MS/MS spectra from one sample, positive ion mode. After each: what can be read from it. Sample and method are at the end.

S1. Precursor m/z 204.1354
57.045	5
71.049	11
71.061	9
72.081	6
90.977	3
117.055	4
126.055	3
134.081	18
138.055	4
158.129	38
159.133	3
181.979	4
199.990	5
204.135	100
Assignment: Ion C8H18N3O3+, likely [M+H]+ of C8H17N3O3; structure open. Eluted at 20 s.
Peaks:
57.045: C2H5N2+ loss of C6H13NO3
71.049: C4H7O+ loss of C4H11N3O2
71.061: C3H7N2+ loss of C5H11NO3
72.081: C4H10N+ loss of C4H8N2O3
117.055: C5H9O3+ loss of C3H9N3
126.055: C6H8NO2+ loss of C2H10N2O
134.081: C5H12NO3+ loss of C3H6N2
158.129: C7H16N3O+ loss of CH2O2
204.135: precursor
Ranked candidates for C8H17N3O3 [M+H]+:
CN=C(NC)NCCCC(O)C(=O)O (in silico): 0.20
other: 0.80

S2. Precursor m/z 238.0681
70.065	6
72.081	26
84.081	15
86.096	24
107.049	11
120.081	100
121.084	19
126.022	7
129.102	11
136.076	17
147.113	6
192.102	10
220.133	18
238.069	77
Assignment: The ion is C9H13NNaO5+. This ion alone may not settle the call. Eluted at 39 s.
Peaks:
70.065: C4H8N+ loss of C5H5NaO5
72.081: C4H10N+ loss of C5H3NaO5
84.081: C5H10N+ loss of C4H3NaO5
86.096: C5H12N+ loss of C4HNaO5
107.049: C7H7O+ loss of C2H6NNaO4
120.081: C8H10N+ loss of CH3NaO5
136.076: C8H10NO+ loss of CH3NaO4
238.069: precursor

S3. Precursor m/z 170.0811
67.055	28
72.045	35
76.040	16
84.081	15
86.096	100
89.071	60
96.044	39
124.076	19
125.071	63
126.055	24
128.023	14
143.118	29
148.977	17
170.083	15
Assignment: The ion is C8H12NO3+. Eluted at 42 s.
Peaks:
67.055: C5H7+ loss of C3H5NO3
72.045: C3H6NO+ loss of C5H6O2
76.040: C2H6NO2+ loss of C6H6O
84.081: C5H10N+ loss of C3H2O3
86.096: C5H12N+ loss of C3O3
96.044: C5H6NO+ loss of C3H6O2
124.076: C7H10NO+ loss of CH2O2
126.055: C6H8NO2+ loss of C2H4O
170.083: precursor

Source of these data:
Organism: Mus musculus
Acquired on: Q-Exactive
Preparation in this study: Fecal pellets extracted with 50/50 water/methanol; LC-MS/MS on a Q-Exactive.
Latitude and longitude as deposited: 32.84 N, 117.26 W
Medium: high-fat diet
Genotype: LDLR knockout
Dose: 8 weeks
Cage: 4
Treatment: room air control
Time: collection 5
Material: feces
Setting: On counter
Extract: 50/50 water/methanol
Study: Mouse Fecal Metabolites
